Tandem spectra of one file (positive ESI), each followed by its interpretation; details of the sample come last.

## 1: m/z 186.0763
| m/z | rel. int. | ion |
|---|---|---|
| 70.066 | 6 | C4H8N+ (loss of C4H4O4) |
| 81.034 | 6 | C5H5O+ (loss of C3H7NO3) |
| 84.045 | 12 | C4H6NO+ (loss of C4H6O3) |
| 85.029 | 10 | C4H5O2+ (loss of C4H7NO2) |
| 88.039 | 8 | C3H6NO2+ (loss of C5H6O2) |
| 96.045 | 4 | C5H6NO+ (loss of C3H6O3) |
| 98.060 | 13 | C5H8NO+ (loss of C3H4O3) |
| 112.076 | 37 | C6H10NO+ (loss of C2H2O3) |
| 113.000 | 9 |  |
| 114.055 | 18 | C5H8NO2+ (loss of C3H4O2) |
| 116.071 | 4 | C5H10NO2+ (loss of C3H2O2) |
| 126.055 | 29 | C6H8NO2+ (loss of C2H4O2) |
| 127.039 | 4 |  |
| 138.055 | 19 | C7H8NO2+ (loss of CH4O2) |
| 140.071 | 100 | C7H10NO2+ (loss of CH2O2) |
| 144.066 | 23 | C6H10NO3+ (loss of C2H2O) |
| 168.066 | 7 | C8H10NO3+ (loss of H2O) |
| 186.076 | 17 | C8H12NO4+ precursor |
ID: Composition C8H12NO4+; not identified further. Retention 363 s.

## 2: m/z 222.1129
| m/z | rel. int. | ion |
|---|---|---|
| 90.047 | 1 |  |
| 91.054 | 42 | C7H7+ (loss of C5H9NO3) |
| 107.049 | 7 | C7H7O+ (loss of C5H9NO2) |
| 118.041 | 12 | C8H6O+• |
| 119.049 | 73 | C8H7O+ (loss of C4H9NO2) |
| 135.044 | 37 | C8H7O2+ (loss of C4H9NO) |
| 163.039 | 16 | C9H7O3+ (loss of C3H9N) |
| 178.123 | 53 | C11H16NO+ (loss of CO2) |
| 194.117 | 1 |  |
| 222.113 | 100 | C12H16NO3+ precursor |
ID: Composition C12H16NO3+; not identified further. Retention 340 s.

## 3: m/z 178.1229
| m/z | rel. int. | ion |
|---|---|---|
| 88.022 | 1 |  |
| 91.054 | 34 | C7H7+ (loss of C4H9NO) |
| 95.049 | 2 |  |
| 118.065 | 1 |  |
| 118.087 | 1 |  |
| 119.049 | 64 | C8H7O+ (loss of C3H9N) |
| 122.060 | 2 |  |
| 132.081 | 1 |  |
| 134.097 | 6 | C9H12N+ (loss of C2H4O) |
| 135.032 | 1 |  |
| 150.055 | 9 |  |
| 172.941 | 5 |  |
| 172.954 | 1 |  |
| 178.123 | 100 | C11H16NO+ precursor |
ID: Composition C11H16NO+; not identified further. Retention 364 s.
Structure candidates for C11H16NO [M]+, most likely first: [(E)-2-(4-hydroxyphenyl)ethenyl]-trimethylazanium, C[N+](C)(C)C=Cc1ccc(O)cc1, p=0.12; trimethyl(phenacyl)azanium, C[N+](C)(C)CC(=O)c1ccccc1, p=0.10; trimethyl-(4-methylbenzoyl)azanium, Cc1ccc(C(=O)[N+](C)(C)C)cc1, p=0.06; (2-formylphenyl)methyl-trimethylazanium, C[N+](C)(C)Cc1ccccc1C=O, p=0.05; something else, p=0.67

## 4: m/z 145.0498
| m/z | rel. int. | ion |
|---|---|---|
| 71.050 | 23 | C4H7O+ (loss of C2H2O3) |
| 81.034 | 9 | C5H5O+ (loss of CH2O2 + H2O) |
| 83.013 | 4 |  |
| 85.029 | 11 | C4H5O2+ (loss of C2H4O2) |
| 85.065 | 1 |  |
| 86.068 | 1 |  |
| 90.948 | 1 |  |
| 97.008 | 5 |  |
| 97.029 | 2 |  |
| 99.044 | 100 | C5H7O2+ (loss of CH2O2) |
| 100.076 | 3 |  |
| 101.023 | 2 |  |
| 117.070 | 2 |  |
| 118.968 | 2 |  |
| 121.966 | 10 |  |
| 122.019 | 23 |  |
| 127.039 | 20 | C6H7O3+ (loss of H2O) |
| 145.050 | 17 | C6H9O4+ precursor |
ID: Composition C6H9O4+; not identified further. Retention 339 s.

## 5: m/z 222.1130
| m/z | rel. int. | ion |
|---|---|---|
| 91.054 | 45 | C7H7+ (loss of C5H9NO3) |
| 107.049 | 6 | C7H7O+ (loss of C5H9NO2) |
| 118.041 | 13 | C8H6O+• |
| 119.049 | 74 | C8H7O+ (loss of C4H9NO2) |
| 135.044 | 37 | C8H7O2+ (loss of C4H9NO) |
| 163.039 | 16 | C9H7O3+ (loss of C3H9N) |
| 178.123 | 51 | C11H16NO+ (loss of CO2) |
| 222.113 | 100 | C12H16NO3+ precursor |
ID: Composition C12H16NO3+; not identified further. Retention 350 s.

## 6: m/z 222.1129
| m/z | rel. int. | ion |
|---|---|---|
| 90.047 | 1 |  |
| 91.054 | 43 | C7H7+ (loss of C5H9NO3) |
| 107.049 | 7 | C7H7O+ (loss of C5H9NO2) |
| 118.041 | 12 | C8H6O+• |
| 119.049 | 71 | C8H7O+ (loss of C4H9NO2) |
| 135.044 | 37 | C8H7O2+ (loss of C4H9NO) |
| 158.097 | 1 |  |
| 163.039 | 17 | C9H7O3+ (loss of C3H9N) |
| 176.107 | 3 |  |
| 178.123 | 51 | C11H16NO+ (loss of CO2) |
| 222.113 | 100 | C12H16NO3+ precursor |
ID: Composition C12H16NO3+; not identified further. Retention 369 s.

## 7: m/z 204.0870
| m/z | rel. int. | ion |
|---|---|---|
| 84.045 | 56 | C4H6NO+ (loss of C4H8O4) |
| 85.029 | 11 | C4H5O2+ (loss of C4H9NO3) |
| 90.055 | 25 | C3H8NO2+ (loss of C5H6O3) |
| 96.044 | 24 | C5H6NO+ (loss of C3H8O4) |
| 97.029 | 15 | C5H5O2+ (loss of C3H9NO3) |
| 98.060 | 17 | C5H8NO+ (loss of C3H6O4) |
| 112.076 | 17 | C6H10NO+ (loss of C2H4O4) |
| 114.055 | 20 | C5H8NO2+ (loss of C3H6O3) |
| 115.039 | 15 | C5H7O3+ (loss of C3H7NO2) |
| 126.055 | 47 | C6H8NO2+ (loss of C2H6O3) |
| 138.055 | 100 | C7H8NO2+ (loss of CH6O3) |
| 140.035 | 14 | C6H6NO3+ (loss of C2H8O2) |
| 140.071 | 98 | C7H10NO2+ (loss of CH2O2 + H2O) |
| 144.066 | 35 | C6H10NO3+ (loss of C2H4O2) |
| 147.044 | 49 |  |
| 168.066 | 13 | C8H10NO3+ (loss of 2 H2O) |
| 186.076 | 25 | C8H12NO4+ (loss of H2O) |
| 204.086 | 18 | C8H14NO5+ precursor |
ID: Composition C8H14NO5+; not identified further. Retention 363 s.
Structure candidates, most likely first: 4-[[(1S)-1-carboxyethyl]amino]-3-methyl-4-oxobutanoic acid, CC(CC(=O)O)C(=O)NC(C)C(=O)O as [M+H]+, p=0.05; N-acetylglucosamine, CC(=O)NC1C(O)OC(CO)C(O)C1O as [M+H-H2O]+, p=0.04; N2-Acetyl-aminoadipate, CC(=O)NC(CCCC(=O)O)C(=O)O as [M+H]+, p=0.03; something else, p=0.88

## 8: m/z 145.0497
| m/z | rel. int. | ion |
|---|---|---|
| 71.013 | 2 |  |
| 71.050 | 27 | C4H7O+ (loss of C2H2O3) |
| 73.029 | 1 |  |
| 81.034 | 10 | C5H5O+ (loss of CH2O2 + H2O) |
| 83.013 | 3 |  |
| 83.049 | 1 |  |
| 85.029 | 10 | C4H5O2+ (loss of C2H4O2) |
| 97.008 | 4 |  |
| 97.028 | 2 |  |
| 99.044 | 100 | C5H7O2+ (loss of CH2O2) |
| 100.076 | 3 |  |
| 101.023 | 2 |  |
| 117.070 | 2 |  |
| 118.968 | 2 |  |
| 121.966 | 10 |  |
| 122.019 | 25 |  |
| 127.039 | 20 | C6H7O3+ (loss of H2O) |
| 145.050 | 16 | C6H9O4+ precursor |
ID: Composition C6H9O4+; not identified further. Retention 349 s.

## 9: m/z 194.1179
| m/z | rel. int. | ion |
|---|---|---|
| 107.049 | 12 | C7H7O+ (loss of C4H9NO) |
| 113.964 | 1 |  |
| 135.044 | 95 | C8H7O2+ (loss of C3H9N) |
| 148.076 | 2 |  |
| 149.060 | 1 |  |
| 152.071 | 4 | C8H10NO2+ (loss of C3H6) |
| 158.082 | 1 |  |
| 166.087 | 1 |  |
| 170.991 | 1 |  |
| 176.071 | 1 |  |
| 184.956 | 3 |  |
| 188.925 | 2 |  |
| 189.002 | 2 |  |
| 194.118 | 100 | C11H16NO2+ precursor |
ID: Composition C11H16NO2+; not identified further. Retention 341 s.

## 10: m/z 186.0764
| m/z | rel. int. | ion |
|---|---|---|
| 84.045 | 40 | C4H6NO+ (loss of C4H6O3) |
| 85.029 | 34 | C4H5O2+ (loss of C4H7NO2) |
| 96.045 | 16 | C5H6NO+ (loss of C3H6O3) |
| 97.029 | 6 | C5H5O2+ (loss of C3H7NO2) |
| 98.060 | 25 | C5H8NO+ (loss of C3H4O3) |
| 109.028 | 6 | C6H5O2+ (loss of C2H7NO2) |
| 112.076 | 45 | C6H10NO+ (loss of C2H2O3) |
| 114.055 | 65 | C5H8NO2+ (loss of C3H4O2) |
| 122.060 | 6 | C7H8NO+ (loss of CH2O2 + H2O) |
| 124.040 | 9 | C6H6NO2+ (loss of C2H6O2) |
| 126.055 | 89 | C6H8NO2+ (loss of C2H4O2) |
| 127.039 | 7 | C6H7O3+ (loss of C2H5NO) |
| 138.055 | 67 | C7H8NO2+ (loss of CH4O2) |
| 140.071 | 100 | C7H10NO2+ (loss of CH2O2) |
| 140.107 | 7 |  |
| 144.066 | 49 | C6H10NO3+ (loss of C2H2O) |
| 168.066 | 17 | C8H10NO3+ (loss of H2O) |
| 186.076 | 49 | C8H12NO4+ precursor |
ID: Composition C8H12NO4+; not identified further. Retention 344 s.

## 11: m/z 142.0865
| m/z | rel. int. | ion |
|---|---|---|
| 72.937 | 3 |  |
| 79.054 | 3 | C6H7+ (loss of CH5NO2) |
| 81.070 | 11 | C6H9+ (loss of CH3NO2) |
| 83.049 | 2 | C5H7O+ (loss of C2H5NO) |
| 84.081 | 12 | C5H10N+ (loss of C2H2O2) |
| 90.948 | 2 |  |
| 95.049 | 2 | C6H7O+ (loss of CH5NO) |
| 96.045 | 3 | C5H6NO+ (loss of C2H6O) |
| 96.081 | 8 | C6H10N+ (loss of CH2O2) |
| 97.065 | 2 | C6H9O+ (loss of CH3NO) |
| 113.964 | 4 |  |
| 114.091 | 3 | C6H12NO+ (loss of CO) |
| 118.962 | 2 |  |
| 124.076 | 11 | C7H10NO+ (loss of H2O) |
| 124.112 | 3 |  |
| 125.060 | 4 | C7H9O2+ (loss of NH3) |
| 131.974 | 3 |  |
| 142.087 | 100 | C7H12NO2+ precursor |
ID: Best ion formula, uncertain: C7H12NO2+. Retention 366 s.

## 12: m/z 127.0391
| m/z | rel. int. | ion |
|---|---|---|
| 71.013 | 1 | C3H3O2+ (loss of C3H4O) |
| 71.050 | 9 | C4H7O+ (loss of C2O2) |
| 81.034 | 23 | C5H5O+ (loss of CH2O2) |
| 81.070 | 1 |  |
| 82.065 | 1 |  |
| 83.013 | 2 | C4H3O2+ (loss of C2H4O) |
| 83.049 | 1 |  |
| 84.045 | 2 |  |
| 84.081 | 2 |  |
| 84.992 | 1 | C3HO3+ (loss of C3H6) |
| 85.029 | 3 | C4H5O2+ (loss of C2H2O) |
| 97.029 | 1 |  |
| 99.008 | 1 | C4H3O3+ (loss of C2H4) |
| 99.044 | 13 | C5H7O2+ (loss of CO) |
| 109.029 | 35 | C6H5O2+ (loss of H2O) |
| 109.065 | 1 |  |
| 110.024 | 7 |  |
| 127.039 | 100 | C6H7O3+ precursor |
ID: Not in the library, but it fragments like a known compound (Cc1cc(O)c(C)o1) offset by +13.9793 = +O -H2. 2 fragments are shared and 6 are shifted. Formula C6H6O3, [M+H]+. The formula is firmer than the structure. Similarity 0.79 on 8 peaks. Retention 369 s.

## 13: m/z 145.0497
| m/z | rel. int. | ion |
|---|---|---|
| 71.013 | 2 |  |
| 71.050 | 25 | C4H7O+ (loss of C2H2O3) |
| 81.034 | 10 | C5H5O+ (loss of CH2O2 + H2O) |
| 83.013 | 4 |  |
| 83.049 | 1 |  |
| 84.992 | 1 |  |
| 85.029 | 8 | C4H5O2+ (loss of C2H4O2) |
| 97.008 | 1 |  |
| 97.029 | 1 |  |
| 99.044 | 100 | C5H7O2+ (loss of CH2O2) |
| 100.076 | 3 |  |
| 101.024 | 3 |  |
| 113.024 | 2 |  |
| 117.070 | 2 |  |
| 121.966 | 3 |  |
| 122.019 | 7 |  |
| 127.039 | 21 | C6H7O3+ (loss of H2O) |
| 145.050 | 17 | C6H9O4+ precursor |
ID: Composition C6H9O4+; not identified further. Retention 368 s.

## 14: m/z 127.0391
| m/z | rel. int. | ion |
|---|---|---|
| 71.050 | 11 | C4H7O+ (loss of C2O2) |
| 81.034 | 31 | C5H5O+ (loss of CH2O2) |
| 81.070 | 2 |  |
| 82.029 | 1 |  |
| 83.013 | 2 | C4H3O2+ (loss of C2H4O) |
| 83.049 | 2 |  |
| 84.045 | 2 |  |
| 84.081 | 3 |  |
| 84.960 | 1 |  |
| 84.992 | 1 | C3HO3+ (loss of C3H6) |
| 85.029 | 3 | C4H5O2+ (loss of C2H2O) |
| 97.028 | 2 |  |
| 99.044 | 18 | C5H7O2+ (loss of CO) |
| 103.956 | 1 |  |
| 109.029 | 44 | C6H5O2+ (loss of H2O) |
| 110.024 | 7 |  |
| 116.973 | 2 |  |
| 127.039 | 100 | C6H7O3+ precursor |
ID: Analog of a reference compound (Cc1cc(O)c(C)o1); mass difference +13.9793, +O -H2. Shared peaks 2, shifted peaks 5. Likely C6H6O3, observed as [M+H]+. The scaffold is a hypothesis. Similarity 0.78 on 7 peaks. May be an in-source fragment of scan 8. Retention 350 s.

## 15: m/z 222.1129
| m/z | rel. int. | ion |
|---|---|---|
| 91.054 | 42 | C7H7+ (loss of C5H9NO3) |
| 107.049 | 7 | C7H7O+ (loss of C5H9NO2) |
| 118.041 | 13 | C8H6O+• |
| 119.049 | 69 | C8H7O+ (loss of C4H9NO2) |
| 135.044 | 40 | C8H7O2+ (loss of C4H9NO) |
| 163.039 | 16 | C9H7O3+ (loss of C3H9N) |
| 176.108 | 2 |  |
| 178.123 | 50 | C11H16NO+ (loss of CO2) |
| 222.113 | 100 | C12H16NO3+ precursor |
ID: Composition C12H16NO3+; not identified further. Retention 360 s.

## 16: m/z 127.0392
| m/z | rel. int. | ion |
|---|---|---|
| 71.050 | 11 | C4H7O+ (loss of C2O2) |
| 81.034 | 29 | C5H5O+ (loss of CH2O2) |
| 81.070 | 2 |  |
| 82.065 | 1 |  |
| 83.013 | 2 | C4H3O2+ (loss of C2H4O) |
| 83.049 | 2 |  |
| 84.045 | 2 |  |
| 84.081 | 2 |  |
| 84.960 | 1 |  |
| 84.992 | 1 | C3HO3+ (loss of C3H6) |
| 85.029 | 3 | C4H5O2+ (loss of C2H2O) |
| 95.013 | 1 |  |
| 97.029 | 3 |  |
| 99.044 | 17 | C5H7O2+ (loss of CO) |
| 109.029 | 41 | C6H5O2+ (loss of H2O) |
| 110.024 | 6 |  |
| 116.973 | 2 |  |
| 127.039 | 100 | C6H7O3+ precursor |
ID: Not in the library, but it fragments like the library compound (Cc1cc(O)c(C)o1) offset by +13.9793 = +O -H2. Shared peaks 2, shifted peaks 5. Likely C6H6O3, observed as [M+H]+. Treat the relationship as a lead only. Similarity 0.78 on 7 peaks. Retention 341 s.

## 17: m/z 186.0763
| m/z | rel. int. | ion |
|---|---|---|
| 70.066 | 7 | C4H8N+ (loss of C4H4O4) |
| 84.045 | 45 | C4H6NO+ (loss of C4H6O3) |
| 85.029 | 38 | C4H5O2+ (loss of C4H7NO2) |
| 86.060 | 7 | C4H8NO+ (loss of C4H4O3) |
| 96.045 | 16 | C5H6NO+ (loss of C3H6O3) |
| 98.060 | 28 | C5H8NO+ (loss of C3H4O3) |
| 112.040 | 10 | C5H6NO2+ (loss of C3H6O2) |
| 112.076 | 11 | C6H10NO+ (loss of C2H2O3) |
| 114.055 | 61 | C5H8NO2+ (loss of C3H4O2) |
| 124.040 | 9 | C6H6NO2+ (loss of C2H6O2) |
| 126.055 | 100 | C6H8NO2+ (loss of C2H4O2) |
| 138.055 | 68 | C7H8NO2+ (loss of CH4O2) |
| 140.035 | 7 | C6H6NO3+ (loss of C2H6O) |
| 140.071 | 23 | C7H10NO2+ (loss of CH2O2) |
| 140.107 | 8 |  |
| 144.066 | 54 | C6H10NO3+ (loss of C2H2O) |
| 168.066 | 19 | C8H10NO3+ (loss of H2O) |
| 186.077 | 44 | C8H12NO4+ precursor |
ID: Composition C8H12NO4+; not identified further. Retention 354 s.

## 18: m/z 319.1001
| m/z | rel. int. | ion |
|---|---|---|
| 84.045 | 1 |  |
| 85.029 | 3 | C4H5O2+ |
| 86.060 | 1 |  |
| 97.029 | 1 | C5H5O2+ |
| 100.891 | 1 |  |
| 109.028 | 1 |  |
| 157.048 | 28 | C5H10NaO4+ (loss of C6H10O5) |
| 185.042 | 6 | C6H10NaO5+ (loss of C5H10O4) |
| 203.053 | 9 | C6H12NaO6+ (loss of C5H8O3) |
| 230.139 | 4 |  |
| 273.095 | 13 | C10H18NaO7+ (loss of CH2O2) |
| 319.100 | 100 | C11H20NaO9+ precursor |
ID: Likely formula C11H20O9 ([M+Na]+, ion C11H20NaO9+). Retention 344 s.

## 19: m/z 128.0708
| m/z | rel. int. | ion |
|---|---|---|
| 72.045 | 5 | C3H6NO+ (loss of C3H4O) |
| 80.050 | 6 | C5H6N+ (loss of CH4O2) |
| 82.029 | 16 | C4H4NO+ (loss of C2H6O) |
| 82.037 | 5 |  |
| 82.065 | 86 | C5H8N+ (loss of CH2O2) |
| 83.049 | 6 | C5H7O+ (loss of CH3NO) |
| 84.044 | 4 | C4H6NO+ (loss of C2H4O) |
| 86.060 | 15 | C4H8NO+ (loss of C2H2O) |
| 100.025 | 21 |  |
| 100.039 | 7 | C4H6NO2+ (loss of C2H4) |
| 100.076 | 19 | C5H10NO+ (loss of CO) |
| 105.004 | 24 |  |
| 110.032 | 8 |  |
| 110.060 | 24 | C6H8NO+ (loss of H2O) |
| 118.035 | 7 |  |
| 123.014 | 7 |  |
| 123.966 | 7 |  |
| 128.071 | 100 | C6H10NO2+ precursor |
ID: Composition C6H10NO2+; not identified further. Retention 352 s.

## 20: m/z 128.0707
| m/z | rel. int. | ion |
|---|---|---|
| 70.066 | 3 |  |
| 72.081 | 2 |  |
| 80.050 | 6 | C5H6N+ (loss of CH4O2) |
| 81.034 | 3 |  |
| 82.037 | 4 |  |
| 82.065 | 83 | C5H8N+ (loss of CH2O2) |
| 83.049 | 5 | C5H7O+ (loss of CH3NO) |
| 84.045 | 4 | C4H6NO+ (loss of C2H4O) |
| 86.060 | 18 | C4H8NO+ (loss of C2H2O) |
| 100.024 | 7 |  |
| 100.076 | 19 | C5H10NO+ (loss of CO) |
| 105.003 | 12 |  |
| 110.032 | 8 |  |
| 110.060 | 21 | C6H8NO+ (loss of H2O) |
| 111.044 | 3 |  |
| 118.035 | 4 |  |
| 123.966 | 3 |  |
| 128.071 | 100 | C6H10NO2+ precursor |
ID: Composition C6H10NO2+; not identified further. Retention 367 s.

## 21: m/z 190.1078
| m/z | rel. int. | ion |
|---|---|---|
| 84.081 | 61 | C5H10N+ (loss of C3H6O4) |
| 85.065 | 99 | C5H9O+ (loss of C3H7NO3) |
| 95.049 | 1 |  |
| 102.092 | 90 | C5H12NO+ (loss of C3H4O3) |
| 112.076 | 2 |  |
| 126.092 | 1 |  |
| 130.087 | 2 |  |
| 131.070 | 2 |  |
| 144.102 | 100 | C7H14NO2+ (loss of CH2O2) |
| 148.097 | 31 | C6H14NO3+ (loss of C2H2O) |
| 166.946 | 4 |  |
| 172.098 | 3 |  |
| 184.957 | 13 |  |
| 186.936 | 3 |  |
| 190.108 | 9 | C8H16NO4+ precursor |
ID: Composition C8H16NO4+; not identified further. Retention 337 s.

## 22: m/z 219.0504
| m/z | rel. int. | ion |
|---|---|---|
| 71.013 | 20 | C3H3O2+ (loss of C5H8O5) |
| 75.044 | 39 | C3H7O2+ (loss of C5H4O5) |
| 87.044 | 18 | C4H7O2+ (loss of C4H4O5) |
| 89.023 | 7 | C3H5O3+ (loss of C5H6O4) |
| 101.060 | 1 |  |
| 103.039 | 69 | C4H7O3+ (loss of C4H4O4) |
| 131.034 | 13 | C5H7O4+ (loss of C3H4O3) |
| 159.029 | 100 | C6H7O5+ (loss of C2H4O2) |
| 172.943 | 2 |  |
| 187.024 | 10 | C7H7O6+ (loss of CH4O) |
| 190.953 | 3 |  |
| 195.943 | 1 |  |
| 200.129 | 2 |  |
| 219.050 | 9 | C8H11O7+ precursor |
ID: Best ion formula, uncertain: C8H11O7+. Retention 345 s.

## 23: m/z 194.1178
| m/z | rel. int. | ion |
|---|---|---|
| 107.049 | 12 | C7H7O+ (loss of C4H9NO) |
| 113.964 | 1 |  |
| 131.006 | 4 |  |
| 135.044 | 92 | C8H7O2+ (loss of C3H9N) |
| 140.012 | 2 |  |
| 148.076 | 1 |  |
| 149.060 | 1 |  |
| 152.071 | 4 |  |
| 166.050 | 1 |  |
| 166.087 | 1 |  |
| 176.071 | 1 |  |
| 184.956 | 2 |  |
| 186.968 | 2 |  |
| 188.925 | 1 |  |
| 194.118 | 100 | C11H16NO2+ precursor |
ID: Composition C11H16NO2+; not identified further. Retention 361 s.

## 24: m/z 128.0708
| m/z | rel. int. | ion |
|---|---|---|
| 80.050 | 5 | C5H6N+ (loss of CH4O2) |
| 82.029 | 7 | C4H4NO+ (loss of C2H6O) |
| 82.037 | 4 |  |
| 82.065 | 86 | C5H8N+ (loss of CH2O2) |
| 83.049 | 4 | C5H7O+ (loss of CH3NO) |
| 84.045 | 3 |  |
| 86.060 | 14 | C4H8NO+ (loss of C2H2O) |
| 86.993 | 4 |  |
| 100.025 | 19 |  |
| 100.076 | 20 | C5H10NO+ (loss of CO) |
| 105.003 | 24 |  |
| 105.955 | 4 |  |
| 110.032 | 7 |  |
| 110.060 | 20 | C6H8NO+ (loss of H2O) |
| 118.035 | 8 |  |
| 123.014 | 8 |  |
| 123.966 | 6 |  |
| 128.071 | 100 | C6H10NO2+ precursor |
ID: Composition C6H10NO2+; not identified further. Retention 339 s.

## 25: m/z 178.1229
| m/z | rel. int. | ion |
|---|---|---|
| 88.022 | 1 |  |
| 91.054 | 34 | C7H7+ (loss of C4H9NO) |
| 95.049 | 2 |  |
| 118.086 | 1 |  |
| 119.049 | 66 | C8H7O+ (loss of C3H9N) |
| 122.060 | 1 |  |
| 132.081 | 1 |  |
| 134.097 | 7 | C9H12N+ (loss of C2H4O) |
| 135.031 | 1 |  |
| 150.055 | 10 |  |
| 172.941 | 9 |  |
| 173.022 | 1 |  |
| 178.123 | 100 | C11H16NO+ precursor |
ID: Composition C11H16NO+; not identified further. Retention 355 s.
Structure candidates for C11H16NO [M]+, most likely first: [(E)-2-(4-hydroxyphenyl)ethenyl]-trimethylazanium, C[N+](C)(C)C=Cc1ccc(O)cc1, p=0.12; trimethyl(phenacyl)azanium, C[N+](C)(C)CC(=O)c1ccccc1, p=0.10; trimethyl-(4-methylbenzoyl)azanium, Cc1ccc(C(=O)[N+](C)(C)C)cc1, p=0.06; (2-formylphenyl)methyl-trimethylazanium, C[N+](C)(C)Cc1ccccc1C=O, p=0.05; something else, p=0.67

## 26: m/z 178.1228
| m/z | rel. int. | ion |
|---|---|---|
| 88.022 | 1 |  |
| 91.054 | 36 | C7H7+ (loss of C4H9NO) |
| 95.049 | 2 |  |
| 105.070 | 2 |  |
| 118.086 | 1 |  |
| 119.049 | 72 | C8H7O+ (loss of C3H9N) |
| 122.060 | 2 |  |
| 132.081 | 1 |  |
| 134.097 | 4 | C9H12N+ (loss of C2H4O) |
| 135.031 | 2 |  |
| 150.055 | 11 |  |
| 172.941 | 11 |  |
| 173.023 | 1 |  |
| 178.123 | 100 | C11H16NO+ precursor |
ID: Composition C11H16NO+; not identified further. Retention 346 s.
Structure candidates for C11H16NO [M]+, most likely first: [(E)-2-(4-hydroxyphenyl)ethenyl]-trimethylazanium, C[N+](C)(C)C=Cc1ccc(O)cc1, p=0.12; trimethyl(phenacyl)azanium, C[N+](C)(C)CC(=O)c1ccccc1, p=0.10; trimethyl-(4-methylbenzoyl)azanium, Cc1ccc(C(=O)[N+](C)(C)C)cc1, p=0.06; (2-formylphenyl)methyl-trimethylazanium, C[N+](C)(C)Cc1ccccc1C=O, p=0.05; something else, p=0.67

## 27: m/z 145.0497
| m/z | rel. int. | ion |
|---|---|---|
| 71.013 | 2 |  |
| 71.050 | 26 | C4H7O+ (loss of C2H2O3) |
| 81.034 | 10 | C5H5O+ (loss of CH2O2 + H2O) |
| 83.013 | 4 |  |
| 85.029 | 10 | C4H5O2+ (loss of C2H4O2) |
| 97.008 | 4 |  |
| 97.029 | 2 |  |
| 99.044 | 100 | C5H7O2+ (loss of CH2O2) |
| 100.076 | 2 |  |
| 101.023 | 3 |  |
| 109.028 | 1 |  |
| 113.024 | 1 |  |
| 117.070 | 2 |  |
| 118.968 | 2 |  |
| 121.966 | 10 |  |
| 122.019 | 22 |  |
| 127.039 | 22 | C6H7O3+ (loss of H2O) |
| 145.050 | 15 | C6H9O4+ precursor |
ID: Composition C6H9O4+; not identified further. Retention 358 s.

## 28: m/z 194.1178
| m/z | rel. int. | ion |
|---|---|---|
| 86.060 | 1 |  |
| 98.060 | 1 |  |
| 107.049 | 12 | C7H7O+ (loss of C4H9NO) |
| 113.964 | 1 |  |
| 131.974 | 1 |  |
| 135.044 | 91 | C8H7O2+ (loss of C3H9N) |
| 148.076 | 1 |  |
| 149.060 | 1 |  |
| 152.071 | 3 |  |
| 166.087 | 1 |  |
| 176.070 | 1 |  |
| 184.957 | 2 |  |
| 188.925 | 2 |  |
| 194.118 | 100 | C11H16NO2+ precursor |
ID: Composition C11H16NO2+; not identified further. Retention 351 s.

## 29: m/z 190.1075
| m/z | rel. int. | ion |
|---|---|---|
| 84.081 | 53 | C5H10N+ (loss of C3H6O4) |
| 85.065 | 81 | C5H9O+ (loss of C3H7NO3) |
| 86.060 | 2 |  |
| 98.060 | 6 | C5H8NO+ (loss of C3H8O3) |
| 102.055 | 2 |  |
| 102.091 | 85 | C5H12NO+ (loss of C3H4O3) |
| 112.076 | 2 |  |
| 116.107 | 2 |  |
| 126.056 | 2 |  |
| 126.091 | 3 |  |
| 130.087 | 3 |  |
| 144.102 | 100 | C7H14NO2+ (loss of CH2O2) |
| 148.097 | 27 | C6H14NO3+ (loss of C2H2O) |
| 166.946 | 24 |  |
| 172.097 | 11 | C8H14NO3+ (loss of H2O) |
| 184.956 | 58 |  |
| 186.936 | 11 |  |
| 190.107 | 23 | C8H16NO4+ precursor |
ID: Composition C8H16NO4+; not identified further. Retention 346 s.

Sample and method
Source given for the study: Solanum lycopersicum
Instrument: Q Exactive
Sample: extract: methanol-water (1:1); material: soil; method: Scherzo column, positive ESI, Q Exactive
Project: Tomato Endophyte Positive Mode
